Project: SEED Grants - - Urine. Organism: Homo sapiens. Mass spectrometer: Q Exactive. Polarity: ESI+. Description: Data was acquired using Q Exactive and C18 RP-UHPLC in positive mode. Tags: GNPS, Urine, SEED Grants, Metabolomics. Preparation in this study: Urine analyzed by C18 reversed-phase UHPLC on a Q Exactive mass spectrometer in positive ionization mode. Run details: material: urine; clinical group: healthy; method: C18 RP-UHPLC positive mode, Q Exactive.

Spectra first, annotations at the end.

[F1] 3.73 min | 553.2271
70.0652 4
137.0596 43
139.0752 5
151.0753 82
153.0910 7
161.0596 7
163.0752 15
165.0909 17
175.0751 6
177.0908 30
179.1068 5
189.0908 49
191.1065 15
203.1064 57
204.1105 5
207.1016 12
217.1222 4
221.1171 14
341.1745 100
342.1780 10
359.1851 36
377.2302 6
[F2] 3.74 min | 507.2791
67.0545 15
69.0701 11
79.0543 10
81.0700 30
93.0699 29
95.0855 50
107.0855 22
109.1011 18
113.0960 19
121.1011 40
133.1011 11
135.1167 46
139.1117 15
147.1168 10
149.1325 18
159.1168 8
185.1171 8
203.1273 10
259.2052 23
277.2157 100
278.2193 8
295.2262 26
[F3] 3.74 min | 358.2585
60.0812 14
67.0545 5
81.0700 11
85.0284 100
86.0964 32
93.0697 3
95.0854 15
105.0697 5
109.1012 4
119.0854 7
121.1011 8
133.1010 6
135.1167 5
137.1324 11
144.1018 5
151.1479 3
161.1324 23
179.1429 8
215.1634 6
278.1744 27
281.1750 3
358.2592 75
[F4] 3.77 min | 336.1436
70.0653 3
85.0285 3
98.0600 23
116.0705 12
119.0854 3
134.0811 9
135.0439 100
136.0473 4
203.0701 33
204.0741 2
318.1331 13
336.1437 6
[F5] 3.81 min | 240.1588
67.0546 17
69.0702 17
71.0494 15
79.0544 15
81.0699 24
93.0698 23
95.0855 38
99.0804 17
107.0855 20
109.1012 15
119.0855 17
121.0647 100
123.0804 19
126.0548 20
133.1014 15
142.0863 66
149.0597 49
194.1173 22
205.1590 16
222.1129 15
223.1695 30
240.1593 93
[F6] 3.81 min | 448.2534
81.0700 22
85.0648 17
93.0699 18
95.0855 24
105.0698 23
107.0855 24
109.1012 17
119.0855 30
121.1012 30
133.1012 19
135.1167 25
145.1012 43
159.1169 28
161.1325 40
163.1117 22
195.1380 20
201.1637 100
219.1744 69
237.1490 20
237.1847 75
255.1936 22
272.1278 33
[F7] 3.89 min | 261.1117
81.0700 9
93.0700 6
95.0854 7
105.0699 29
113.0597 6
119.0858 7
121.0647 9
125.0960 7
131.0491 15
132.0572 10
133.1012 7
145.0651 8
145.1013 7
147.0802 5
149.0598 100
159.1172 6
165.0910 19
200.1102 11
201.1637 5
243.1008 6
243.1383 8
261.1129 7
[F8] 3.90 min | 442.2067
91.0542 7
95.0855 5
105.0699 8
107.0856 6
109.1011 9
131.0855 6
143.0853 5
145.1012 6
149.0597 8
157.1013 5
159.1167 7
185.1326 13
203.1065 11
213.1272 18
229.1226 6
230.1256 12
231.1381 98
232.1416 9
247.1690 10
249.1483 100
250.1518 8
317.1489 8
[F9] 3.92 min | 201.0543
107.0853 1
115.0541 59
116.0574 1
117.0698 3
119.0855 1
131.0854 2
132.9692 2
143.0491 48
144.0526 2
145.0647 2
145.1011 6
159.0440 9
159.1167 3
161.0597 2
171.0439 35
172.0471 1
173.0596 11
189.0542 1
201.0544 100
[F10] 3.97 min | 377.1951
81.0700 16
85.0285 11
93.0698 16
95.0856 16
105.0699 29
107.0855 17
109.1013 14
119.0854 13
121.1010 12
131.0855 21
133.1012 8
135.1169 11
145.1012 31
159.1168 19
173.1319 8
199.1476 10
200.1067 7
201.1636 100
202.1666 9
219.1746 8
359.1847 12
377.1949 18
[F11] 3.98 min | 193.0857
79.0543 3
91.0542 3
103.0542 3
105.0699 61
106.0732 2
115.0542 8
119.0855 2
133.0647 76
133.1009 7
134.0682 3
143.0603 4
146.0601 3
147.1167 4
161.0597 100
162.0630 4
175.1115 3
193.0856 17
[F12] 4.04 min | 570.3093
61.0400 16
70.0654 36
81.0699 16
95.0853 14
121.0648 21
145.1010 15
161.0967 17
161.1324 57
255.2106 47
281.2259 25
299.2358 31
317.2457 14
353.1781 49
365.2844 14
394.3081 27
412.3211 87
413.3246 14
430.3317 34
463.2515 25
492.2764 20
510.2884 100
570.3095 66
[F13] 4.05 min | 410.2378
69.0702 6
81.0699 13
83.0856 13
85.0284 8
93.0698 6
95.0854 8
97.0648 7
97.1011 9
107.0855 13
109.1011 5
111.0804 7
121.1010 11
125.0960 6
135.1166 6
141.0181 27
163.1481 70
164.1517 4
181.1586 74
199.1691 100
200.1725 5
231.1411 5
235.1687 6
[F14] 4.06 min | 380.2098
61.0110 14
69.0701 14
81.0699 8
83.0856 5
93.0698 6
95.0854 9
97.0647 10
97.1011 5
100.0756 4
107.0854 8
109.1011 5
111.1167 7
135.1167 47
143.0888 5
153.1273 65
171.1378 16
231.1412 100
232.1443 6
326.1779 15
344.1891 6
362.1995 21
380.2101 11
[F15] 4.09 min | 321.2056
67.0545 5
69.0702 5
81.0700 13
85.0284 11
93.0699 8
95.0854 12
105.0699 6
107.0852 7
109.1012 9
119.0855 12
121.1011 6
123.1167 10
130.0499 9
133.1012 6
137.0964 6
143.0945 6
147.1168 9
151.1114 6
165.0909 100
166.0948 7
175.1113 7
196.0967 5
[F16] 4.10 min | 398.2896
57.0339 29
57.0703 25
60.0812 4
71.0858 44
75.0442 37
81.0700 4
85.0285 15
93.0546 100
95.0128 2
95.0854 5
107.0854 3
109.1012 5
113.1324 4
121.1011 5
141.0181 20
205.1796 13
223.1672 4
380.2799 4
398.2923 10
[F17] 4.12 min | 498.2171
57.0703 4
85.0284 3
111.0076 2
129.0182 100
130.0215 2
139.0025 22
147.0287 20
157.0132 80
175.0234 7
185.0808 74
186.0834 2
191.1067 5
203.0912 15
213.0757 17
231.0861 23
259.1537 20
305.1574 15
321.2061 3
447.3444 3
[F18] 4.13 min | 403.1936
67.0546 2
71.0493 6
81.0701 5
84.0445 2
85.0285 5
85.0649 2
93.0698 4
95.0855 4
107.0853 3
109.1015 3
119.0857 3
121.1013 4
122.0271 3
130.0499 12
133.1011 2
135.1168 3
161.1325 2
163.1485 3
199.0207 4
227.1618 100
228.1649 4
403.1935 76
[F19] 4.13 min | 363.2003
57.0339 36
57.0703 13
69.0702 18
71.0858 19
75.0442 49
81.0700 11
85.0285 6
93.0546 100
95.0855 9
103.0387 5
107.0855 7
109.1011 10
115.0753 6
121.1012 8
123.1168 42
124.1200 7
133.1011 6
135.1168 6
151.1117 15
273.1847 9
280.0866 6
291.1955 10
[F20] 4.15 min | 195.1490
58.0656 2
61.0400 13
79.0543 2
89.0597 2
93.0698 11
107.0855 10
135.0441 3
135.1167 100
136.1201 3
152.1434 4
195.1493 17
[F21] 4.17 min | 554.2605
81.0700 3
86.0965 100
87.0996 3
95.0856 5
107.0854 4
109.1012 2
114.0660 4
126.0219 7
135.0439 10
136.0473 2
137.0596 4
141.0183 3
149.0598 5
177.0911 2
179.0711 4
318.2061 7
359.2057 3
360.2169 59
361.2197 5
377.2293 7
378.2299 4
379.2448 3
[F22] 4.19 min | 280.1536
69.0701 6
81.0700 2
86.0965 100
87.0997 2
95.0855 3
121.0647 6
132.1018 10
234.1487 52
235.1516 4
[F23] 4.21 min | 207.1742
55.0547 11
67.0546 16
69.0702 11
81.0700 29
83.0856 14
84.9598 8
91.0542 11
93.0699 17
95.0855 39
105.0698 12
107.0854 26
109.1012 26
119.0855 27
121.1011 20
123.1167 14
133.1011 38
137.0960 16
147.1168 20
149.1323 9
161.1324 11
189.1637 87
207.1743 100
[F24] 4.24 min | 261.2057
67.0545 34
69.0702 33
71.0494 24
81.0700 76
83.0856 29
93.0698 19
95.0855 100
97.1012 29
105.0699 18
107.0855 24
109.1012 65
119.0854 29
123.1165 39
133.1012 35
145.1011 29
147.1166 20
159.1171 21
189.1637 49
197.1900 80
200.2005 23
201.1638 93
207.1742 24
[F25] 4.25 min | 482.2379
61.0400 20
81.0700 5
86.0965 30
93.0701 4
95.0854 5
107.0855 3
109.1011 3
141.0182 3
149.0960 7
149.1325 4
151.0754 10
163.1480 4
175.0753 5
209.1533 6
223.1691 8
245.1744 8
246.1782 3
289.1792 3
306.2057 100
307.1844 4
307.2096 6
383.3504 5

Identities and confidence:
F1 (553.2271): Likely formula C27H36O12 ([M+H]+, ion C27H37O12+).
Fragment ions: 137.0596: C8H9O2+; 139.0752: C8H11O2+; 151.0753: C9H11O2+; 153.0910: C9H13O2+; 161.0596: C10H9O2+; 163.0752: C10H11O2+; 165.0909: C10H13O2+; 175.0751: C11H11O2+; 177.0908: C11H13O2+; 179.1068: C11H15O2+; 189.0908: C12H13O2+; 191.1065: C12H15O2+; 203.1064: C13H15O2+; 207.1016: C12H15O3+; 217.1222: C14H17O2+; 221.1171: C13H17O3+; 341.1745: C21H25O4+; 359.1851: C21H27O5+
F2 (507.2791): Likely formula C24H42O11 ([M+H]+, ion C24H43O11+).
Fragment ions: 67.0545: C5H7+; 69.0701: C5H9+; 79.0543: C6H7+; 81.0700: C6H9+; 93.0699: C7H9+; 95.0855: C7H11+; 107.0855: C8H11+; 109.1011: C8H13+; 113.0960: C7H13O+; 121.1011: C9H13+; 133.1011: C10H13+; 135.1167: C10H15+; 139.1117: C9H15O+; 147.1168: C11H15+; 149.1325: C11H17+; 159.1168: C12H15+; 185.1171: C10H17O3+; 203.1273: C10H19O4+; 259.2052: C18H27O+; 277.2157: C18H29O2+; 295.2262: C18H31O3+
F3 (358.2585): Lipid: CAR 12:1;O (C19H35NO5, [M+H]+).
Fragment ions: 60.0812: C3H10N+; 67.0545: C5H7+; 81.0700: C6H9+; 85.0284: C4H5O2+; 86.0964: C5H12N+; 95.0854: C7H11+; 105.0697: C8H9+; 119.0854: C9H11+; 121.1011: C9H13+; 133.1010: C10H13+; 135.1167: C10H15+; 137.1324: C10H17+; 144.1018: C7H14NO2+; 161.1324: C12H17+; 179.1429: C12H19O+; 215.1634: C12H23O3+; 278.1744: C16H24NO3+ (C3H12O2 lost); 358.2592: C19H36NO5+ (precursor)
F4 (336.1436): Likely formula C17H21NO6 ([M+H]+, ion C17H22NO6+). Class: Benzodioxoles.
Fragment ions: 98.0600: C5H8NO+; 116.0705: C5H10NO2+; 134.0811: C5H12NO3+; 135.0439: C8H7O2+; 203.0701: C12H11O3+; 318.1331: C17H20NO5+ (H2O lost); 336.1437: C17H22NO6+ (precursor)
F5 (240.1588): Composition C13H22NO3+; not identified further.
Fragment ions: 67.0546: C5H7+; 69.0702: C5H9+; 71.0494: C4H7O+; 79.0544: C6H7+; 81.0699: C6H9+; 93.0698: C7H9+; 95.0855: C7H11+; 99.0804: C6H11O+; 107.0855: C8H11+; 109.1012: C8H13+; 119.0855: C9H11+; 121.0647: C8H9O+; 123.0804: C8H11O+; 133.1014: C10H13+; 194.1173: C11H16NO2+ (C2H6O lost); 240.1593: C13H22NO3+ (precursor)
F6 (448.2534): Likely formula C21H34O9 ([M+NH4]+, ion C21H38NO9+).
Fragment ions: 81.0700: C6H9+; 85.0648: C5H9O+; 93.0699: C7H9+; 95.0855: C7H11+; 105.0698: C8H9+; 107.0855: C8H11+; 109.1012: C8H13+; 119.0855: C9H11+; 121.1012: C9H13+; 133.1012: C10H13+; 135.1167: C10H15+; 145.1012: C11H13+; 159.1169: C12H15+; 161.1325: C12H17+; 163.1117: C11H15O+; 195.1380: C12H19O2+; 201.1637: C15H21+; 219.1744: C15H23O+; 237.1490: C14H21O3+; 237.1847: C15H25O2+
F7 (261.1117): Composition C15H17O4+; not identified further.
Fragment ions: 81.0700: C6H9+; 93.0700: C7H9+; 95.0854: C7H11+; 105.0699: C8H9+; 113.0597: C6H9O2+; 119.0858: C9H11+; 121.0647: C8H9O+; 125.0960: C8H13O+; 131.0491: C9H7O+; 133.1012: C10H13+; 145.0651: C10H9O+; 145.1013: C11H13+; 147.0802: C10H11O+; 149.0598: C9H9O2+; 159.1172: C12H15+; 165.0910: C10H13O2+ (C5H4O2 lost); 243.1008: C15H15O3+ (H2O lost); 261.1129: C15H17O4+ (precursor)
F8 (442.2067): Likely formula C21H28O9 ([M+NH4]+, ion C21H32NO9+).
Fragment ions: 91.0542: C7H7+; 95.0855: C7H11+; 105.0699: C8H9+; 107.0856: C8H11+; 109.1011: C8H13+; 131.0855: C10H11+; 143.0853: C11H11+; 145.1012: C11H13+; 149.0597: C9H9O2+; 157.1013: C12H13+; 159.1167: C12H15+; 185.1326: C14H17+; 203.1065: C13H15O2+; 213.1272: C15H17O+; 229.1226: C15H17O2+; 231.1381: C15H19O2+; 247.1690: C16H23O2+; 249.1483: C15H21O3+
F9 (201.0543): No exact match. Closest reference: 1-hydroxy-2-naphthoic acid, O=C(O)c1ccc2ccccc2c1O ([M+H]+ 189.0546), shifted by +12.0000 (+C). Formula C12H8O3, [M+H]+. Treat the relationship as a lead only.
Fragment ions: 115.0541: C9H7+ (C3H2O3 lost); 117.0698: C9H9+ (C3O3 lost); 143.0491: C10H7O+ (C2H2O2 lost); 171.0439: C11H7O2+ (CH2O lost); 173.0596: C11H9O2+ (CO lost); 201.0544: C12H9O3+ (precursor)
F10 (377.1951): Composition C21H29O6+; not identified further.
Fragment ions: 81.0700: C6H9+; 85.0285: C4H5O2+; 93.0698: C7H9+; 95.0856: C7H11+; 105.0699: C8H9+; 107.0855: C8H11+; 109.1013: C8H13+; 119.0854: C9H11+; 121.1010: C9H13+; 131.0855: C10H11+; 133.1012: C10H13+; 135.1169: C10H15+; 145.1012: C11H13+; 159.1168: C12H15+; 173.1319: C13H17+; 199.1476: C15H19+; 201.1636: C15H21+; 219.1746: C15H23O+; 359.1847: C21H27O5+ (H2O lost); 377.1949: C21H29O6+ (precursor)
F11 (193.0857): Composition C11H13O3+; not identified further.
Fragment ions: 105.0699: C8H9+ (C3H4O3 lost); 115.0542: C9H7+ (C2H6O3 lost); 133.0647: C9H9O+ (C2H4O2 lost); 161.0597: C10H9O2+ (CH4O lost); 193.0856: C11H13O3+ (precursor)
F12 (570.3093): Likely formula C29H47NO8S ([M+H]+, ion C29H48NO8S+). Class: Steroids and steroid derivatives.
Fragment ions: 70.0654: C4H8N+; 81.0699: C6H9+; 95.0853: C7H11+; 121.0648: C8H9O+; 145.1010: C11H13+; 161.0967: C11H13O+; 161.1324: C12H17+; 255.2106: C19H27+; 281.2259: C21H29+; 299.2358: C21H31O+; 353.1781: C19H29O4S+; 365.2844: C26H37O+; 394.3081: C24H42O4+•; 412.3211: C27H42NO2+; 430.3317: C27H44NO3+; 463.2515: C26H39O5S+; 492.2764: C27H42NO5S+ (C2H6O3 lost); 510.2884: C27H44NO6S+ (C2H4O2 lost); 570.3095: C29H48NO8S+ (precursor)
F13 (410.2378): Likely formula C18H32O9 ([M+NH4]+, ion C18H36NO9+).
Fragment ions: 69.0702: C5H9+; 81.0699: C6H9+; 83.0856: C6H11+; 85.0284: C4H5O2+; 93.0698: C7H9+; 95.0854: C7H11+; 97.0648: C6H9O+; 97.1011: C7H13+; 107.0855: C8H11+; 109.1011: C8H13+; 111.0804: C7H11O+; 121.1010: C9H13+; 125.0960: C8H13O+; 135.1166: C10H15+; 141.0181: C6H5O4+; 163.1481: C12H19+; 181.1586: C12H21O+; 199.1691: C12H23O2+; 235.1687: C15H23O2+
F14 (380.2098): Best ion formula, uncertain: C17H34NO6S+.
Fragment ions: 61.0110: C2H5S+; 69.0701: C5H9+; 81.0699: C6H9+; 83.0856: C6H11+; 93.0698: C7H9+; 95.0854: C7H11+; 97.0647: C6H9O+; 97.1011: C7H13+; 100.0756: C5H10NO+; 107.0854: C8H11+; 109.1011: C8H13+; 111.1167: C8H15+; 135.1167: C10H15+; 143.0888: C8H15S+; 153.1273: C10H17O+; 171.1378: C10H19O2+; 231.1412: C12H23O2S+; 326.1779: C17H28NO3S+ (3 H2O lost); 344.1891: C17H30NO4S+ (2 H2O lost); 362.1995: C17H32NO5S+ (H2O lost); 380.2101: C17H34NO6S+ (precursor)
F15 (321.2056): Level 3: C19H28O4 | [M+H]+ | 5'-Carboxy-alpha-chromanol or isomer | Cc1c(C)c2c(c(C)c1O)CCC(C)(CCCC(C)C(=O)O)O2. Belongs to Organoheterocyclic compounds / Benzopyrans.
Fragment ions: 67.0545: C5H7+; 69.0702: C5H9+; 81.0700: C6H9+; 93.0699: C7H9+; 95.0854: C7H11+; 105.0699: C8H9+; 107.0852: C8H11+; 109.1012: C8H13+; 119.0855: C9H11+; 121.1011: C9H13+; 123.1167: C9H15+; 133.1012: C10H13+; 137.0964: C9H13O+; 147.1168: C11H15+; 151.1114: C10H15O+; 165.0909: C10H13O2+; 175.1113: C12H15O+
F16 (398.2896): Composition C22H40NO5+; not identified further.
Fragment ions: 57.0339: C3H5O+; 57.0703: C4H9+; 71.0858: C5H11+; 75.0442: C3H7O2+; 85.0285: C4H5O2+; 93.0546: C3H9O3+; 95.0854: C7H11+; 109.1012: C8H13+; 121.1011: C9H13+; 141.0181: C6H5O4+; 205.1796: C11H25O3+; 380.2799: C22H38NO4+ (H2O lost); 398.2923: C22H40NO5+ (precursor)
F17 (498.2171): Likely formula C20H32O13 ([M+NH4]+, ion C20H36NO13+).
Fragment ions: 129.0182: C5H5O4+; 147.0287: C5H7O5+; 157.0132: C6H5O5+; 175.0234: C6H7O6+; 185.0808: C9H13O4+; 191.1067: C12H15O2+; 203.0912: C9H15O5+; 213.0757: C10H13O5+; 231.0861: C10H15O6+; 259.1537: C13H23O5+
F18 (403.1936): Likely formula C17H32O9 ([M+Na]+, ion C17H32NaO9+).
Fragment ions: 71.0493: C4H7O+; 81.0701: C6H9+; 85.0285: C4H5O2+; 95.0855: C7H11+; 227.1618: C11H24NaO3+; 403.1935: C17H32NaO9+ (precursor)
F19 (363.2003): Likely formula C17H30O8 ([M+H]+, ion C17H31O8+).
Fragment ions: 57.0339: C3H5O+; 57.0703: C4H9+; 69.0702: C5H9+; 71.0858: C5H11+; 75.0442: C3H7O2+; 81.0700: C6H9+; 85.0285: C4H5O2+; 93.0546: C3H9O3+; 95.0855: C7H11+; 103.0387: C4H7O3+; 107.0855: C8H11+; 109.1011: C8H13+; 115.0753: C6H11O2+; 121.1012: C9H13+; 123.1168: C9H15+; 133.1011: C10H13+; 135.1168: C10H15+; 151.1117: C10H15O+
Chance of each structure for C17H30O8 [M+H]+: Glyceryl octyl ascorbic acid, CCCCCCCCOC1=C(OCC(O)CO)C(C(O)CO)OC1=O 0.06; CCCCCCCCOC1=C(OCC(O)CO)C(=O)OC1C(O)CO 0.05; none of these 0.89
F20 (195.1490): Composition C11H19N2O+; not identified further.
Fragment ions: 93.0698: C7H9+; 107.0855: C8H11+ (C3H8N2O lost); 135.1167: C10H15+ (CH4N2O lost); 195.1493: C11H19N2O+ (precursor)
F21 (554.2605): Not annotated.
F22 (280.1536): Composition C15H22NO4+; not identified further. Class: Carboxylic acids and derivatives.
Fragment ions: 69.0701: C5H9+; 86.0965: C5H12N+; 121.0647: C8H9O+; 132.1018: C6H14NO2+; 234.1487: C14H20NO2+ (CH2O2 lost)
F23 (207.1742): Composition C14H23O+; not identified further.
Fragment ions: 55.0547: C4H7+; 67.0546: C5H7+; 69.0702: C5H9+; 81.0700: C6H9+; 83.0856: C6H11+; 91.0542: C7H7+; 93.0699: C7H9+; 95.0855: C7H11+; 105.0698: C8H9+; 107.0854: C8H11+; 109.1012: C8H13+ (C6H10O lost); 119.0855: C9H11+ (C5H12O lost); 121.1011: C9H13+ (C5H10O lost); 123.1167: C9H15+ (C5H8O lost); 133.1011: C10H13+ (C4H10O lost); 137.0960: C9H13O+ (C5H10 lost); 147.1168: C11H15+ (C3H8O lost); 149.1323: C11H17+ (C3H6O lost); 161.1324: C12H17+ (C2H6O lost); 189.1637: C14H21+ (H2O lost); 207.1743: C14H23O+ (precursor)
F24 (261.2057): Likely formula C14H28O4 ([M+H]+, ion C14H29O4+).
Fragment ions: 67.0545: C5H7+; 69.0702: C5H9+; 71.0494: C4H7O+; 81.0700: C6H9+; 83.0856: C6H11+; 93.0698: C7H9+; 95.0855: C7H11+; 97.1012: C7H13+; 105.0699: C8H9+; 107.0855: C8H11+; 109.1012: C8H13+; 119.0854: C9H11+; 123.1165: C9H15+; 133.1012: C10H13+; 145.1011: C11H13+; 147.1166: C11H15+; 159.1171: C12H15+; 189.1637: C14H21+ (H8O4 lost); 197.1900: C13H25O+ (CH2O2 + H2O lost); 207.1742: C14H23O+ (3 H2O lost)
Chance of each structure for C14H28O4 [M+H]+: 2,14-dihydroxytetradecanoic acid, O=C(O)C(O)CCCCCCCCCCCCO 0.43; none of these 0.57
F25 (482.2379): Composition C24H36NO9+; not identified further. This ion alone may not settle the call.
Fragment ions: 81.0700: C6H9+; 86.0965: C5H12N+; 95.0854: C7H11+; 149.0960: C10H13O+; 149.1325: C11H17+; 151.0754: C9H11O2+; 163.1480: C12H19+; 175.0753: C11H11O2+; 209.1533: C13H21O2+; 223.1691: C14H23O2+; 245.1744: C13H25O4+; 306.2057: C18H28NO3+
